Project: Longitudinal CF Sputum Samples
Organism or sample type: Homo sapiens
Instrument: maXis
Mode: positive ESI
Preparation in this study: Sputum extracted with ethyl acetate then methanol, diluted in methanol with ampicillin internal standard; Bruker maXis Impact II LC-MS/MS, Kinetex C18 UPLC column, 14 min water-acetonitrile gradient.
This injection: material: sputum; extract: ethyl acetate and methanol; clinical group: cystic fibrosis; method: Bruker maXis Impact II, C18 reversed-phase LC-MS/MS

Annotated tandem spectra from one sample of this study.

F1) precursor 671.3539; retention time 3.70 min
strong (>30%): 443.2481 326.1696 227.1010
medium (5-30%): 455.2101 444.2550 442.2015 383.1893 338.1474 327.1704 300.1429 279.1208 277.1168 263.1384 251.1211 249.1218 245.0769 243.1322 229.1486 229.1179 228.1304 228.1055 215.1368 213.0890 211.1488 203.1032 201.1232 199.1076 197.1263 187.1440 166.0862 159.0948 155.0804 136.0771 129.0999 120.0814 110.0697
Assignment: No annotation.

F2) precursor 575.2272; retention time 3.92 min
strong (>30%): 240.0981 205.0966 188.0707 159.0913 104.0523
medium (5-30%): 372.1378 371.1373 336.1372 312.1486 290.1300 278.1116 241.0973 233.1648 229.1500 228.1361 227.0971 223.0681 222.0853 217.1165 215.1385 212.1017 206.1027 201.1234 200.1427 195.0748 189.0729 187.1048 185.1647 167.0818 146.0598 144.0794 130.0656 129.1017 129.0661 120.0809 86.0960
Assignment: Likely formula C26H34N6O7S ([M+H]+, ion C26H35N6O7S+). Class: Polypeptides.
Assigned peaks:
m/z 233.1648 C14H21N2O+
m/z 215.1385 C10H19N2O3+
m/z 212.1017 C9H14N3O3+
m/z 205.0966 C11H13N2O2+
m/z 201.1234 C9H17N2O3+
m/z 200.1427 C14H18N+
m/z 195.0748 C7H9N5O2+•
m/z 188.0707 C11H10NO2+
m/z 185.1647 C10H21N2O+
m/z 167.0818 C8H11N2O2+
m/z 159.0913 C10H11N2+
m/z 146.0598 C9H8NO+
m/z 144.0794 C10H10N+
m/z 130.0656 C9H8N+
m/z 129.1017 C6H13N2O+
m/z 129.0661 C5H9N2O2+
m/z 120.0809 C8H10N+
m/z 104.0523 C4H10NS+
m/z 86.0960 C5H12N+
Structure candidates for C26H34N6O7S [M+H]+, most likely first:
CSCCC(NC(=O)C(CCC(N)=O)NC(=O)C1CCC(=O)N1)C(=O)NC(Cc1c[nH]c2ccccc12)C(=O)O (in silico) (0.22)
not listed (0.78)

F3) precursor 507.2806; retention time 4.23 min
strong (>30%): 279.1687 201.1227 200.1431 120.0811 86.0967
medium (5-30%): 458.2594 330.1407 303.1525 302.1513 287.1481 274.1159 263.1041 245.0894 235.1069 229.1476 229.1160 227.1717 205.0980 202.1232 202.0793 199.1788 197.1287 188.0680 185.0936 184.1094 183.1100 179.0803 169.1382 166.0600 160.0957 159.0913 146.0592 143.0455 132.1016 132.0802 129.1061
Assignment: Likely formula C25H38N4O7 ([M+H]+, ion C25H39N4O7+). Class: Polypeptides.
Assigned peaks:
m/z 330.1407 C14H22N2O7+•
m/z 302.1513 C18H22O4+•
m/z 287.1481 C14H23O6+
m/z 279.1687 C15H23N2O3+
m/z 274.1159 C11H18N2O6+•
m/z 263.1041 C16H13N3O+•
m/z 245.0894 C10H15NO6+•
m/z 235.1069 C12H15N2O3+
m/z 201.1227 C9H17N2O3+
m/z 200.1431 C14H18N+
m/z 197.1287 C10H17N2O2+
m/z 179.0803 C9H11N2O2+
m/z 166.0600 C7H8N3O2+
m/z 159.0913 C10H11N2+
m/z 146.0592 C9H8NO+
m/z 143.0455 C5H7N2O3+
m/z 132.1016 C6H14NO2+
m/z 132.0802 C9H10N+
m/z 120.0811 C8H10N+
m/z 86.0967 C5H12N+
Structure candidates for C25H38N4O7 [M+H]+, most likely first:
CC(C)CC(N)C(=O)NC(CC(=O)O)C(=O)NC(Cc1ccccc1)C(=O)NC(CC(C)C)C(=O)O (in silico) (0.06)
CCC(C)C(NC(=O)C(Cc1ccccc1)NC(=O)C(CC(=O)O)NC(=O)C(N)CC(C)C)C(=O)O (in silico) (0.04)
not listed (0.90)

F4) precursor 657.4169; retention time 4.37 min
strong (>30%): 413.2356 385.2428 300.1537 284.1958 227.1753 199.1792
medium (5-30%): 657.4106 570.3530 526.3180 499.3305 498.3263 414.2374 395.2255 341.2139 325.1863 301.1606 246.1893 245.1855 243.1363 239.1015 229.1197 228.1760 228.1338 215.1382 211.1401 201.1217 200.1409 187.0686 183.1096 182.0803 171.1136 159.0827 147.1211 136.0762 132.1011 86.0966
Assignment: Likely formula C31H56N6O9 ([M+H]+, ion C31H57N6O9+).
Assigned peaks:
m/z 657.4106 C31H57N6O9+ precursor
m/z 499.3305 C21H47N4O9+
m/z 498.3263 C24H44N5O6+
m/z 395.2255 C18H35O9+
m/z 341.2139 C11H29N6O6+
m/z 325.1863 C15H25N4O4+
m/z 300.1537 C13H22N3O5+
m/z 284.1958 C14H26N3O3+
m/z 245.1855 C12H25N2O3+
m/z 239.1015 C11H15N2O4+
m/z 229.1197 C11H13N6+
m/z 228.1338 C10H18N3O3+
m/z 227.1753 C12H23N2O2+
m/z 215.1382 C10H19N2O3+
m/z 211.1401 C6H19N4O4+
m/z 199.1792 C11H23N2O+
m/z 187.0686 C5H9N5O3+•
m/z 182.0803 C9H12NO3+
m/z 136.0762 C8H10NO+
m/z 132.1011 C6H14NO2+
m/z 86.0966 C5H12N+

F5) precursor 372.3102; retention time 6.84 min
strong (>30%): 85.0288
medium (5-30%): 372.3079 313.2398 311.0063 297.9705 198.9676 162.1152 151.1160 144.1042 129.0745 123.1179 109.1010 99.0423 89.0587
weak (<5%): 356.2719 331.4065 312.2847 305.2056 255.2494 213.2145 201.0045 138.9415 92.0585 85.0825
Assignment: The ion is C21H42NO4+. Class: Fatty Acyls.
Assigned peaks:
m/z 372.3079 C21H42NO4+ precursor
m/z 109.1010 C8H13+
m/z 85.0288 C4H5O2+

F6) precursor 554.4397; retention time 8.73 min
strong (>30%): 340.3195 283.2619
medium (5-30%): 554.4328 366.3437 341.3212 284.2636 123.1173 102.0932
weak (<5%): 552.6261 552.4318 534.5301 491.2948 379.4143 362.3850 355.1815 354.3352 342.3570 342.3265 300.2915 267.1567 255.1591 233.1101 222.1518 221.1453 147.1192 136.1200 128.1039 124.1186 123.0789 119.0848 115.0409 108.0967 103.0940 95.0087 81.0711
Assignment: The ion is C32H60NO6+. Class: Fatty Acyls.
Assigned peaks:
m/z 340.3195 C21H42NO2+
m/z 283.2619 C18H35O2+
m/z 123.1173 C9H15+

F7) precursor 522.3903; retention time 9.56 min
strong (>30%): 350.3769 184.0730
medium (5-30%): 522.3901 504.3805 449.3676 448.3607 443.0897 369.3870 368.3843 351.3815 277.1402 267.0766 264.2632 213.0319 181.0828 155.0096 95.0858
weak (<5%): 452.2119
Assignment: Likely formula C27H56NO6P ([M+H]+, ion C27H57NO6P+). Class: Glycerophospholipids.
Assigned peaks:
m/z 522.3901 C27H57NO6P+ precursor
m/z 504.3805 C27H55NO5P+ (H2O lost)
m/z 350.3769 C24H48N+
m/z 155.0096 C3H8O5P+
m/z 95.0858 C7H11+
Structure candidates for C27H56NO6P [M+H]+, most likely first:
CCCCCCCCC=CCCCCCCCCCCCCNCCOP(=O)(O)OCC(O)CO (in silico) (0.14)
not listed (0.86)

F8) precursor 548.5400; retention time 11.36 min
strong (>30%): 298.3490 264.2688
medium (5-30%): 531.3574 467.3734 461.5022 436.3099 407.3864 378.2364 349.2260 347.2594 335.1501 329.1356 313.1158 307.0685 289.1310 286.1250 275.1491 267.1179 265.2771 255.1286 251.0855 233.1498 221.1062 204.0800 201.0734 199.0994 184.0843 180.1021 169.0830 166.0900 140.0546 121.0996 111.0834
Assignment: Head-group and chain ions give ceramide: Cer 18:1;O2/18:0, C36H71NO3, [M+H-H2O]+.
Assigned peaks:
m/z 407.3864 C27H51O2+
m/z 264.2688 C18H34N+

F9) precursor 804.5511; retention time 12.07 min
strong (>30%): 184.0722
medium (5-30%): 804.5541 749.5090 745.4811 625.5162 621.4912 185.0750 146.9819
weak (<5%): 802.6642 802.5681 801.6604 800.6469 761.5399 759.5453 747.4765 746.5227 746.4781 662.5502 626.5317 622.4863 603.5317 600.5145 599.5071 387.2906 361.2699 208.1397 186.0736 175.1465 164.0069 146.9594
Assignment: Likely formula C46H78NO8P ([M+H]+, ion C46H79NO8P+). Class: Glycerophospholipids.
Assigned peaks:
m/z 804.5541 C46H79NO8P+ precursor
m/z 749.5090 C43H74O8P+ (C3H5N lost)
m/z 745.4811 C43H70O8P+ (C3H9N lost)
m/z 603.5317 C39H71O4+
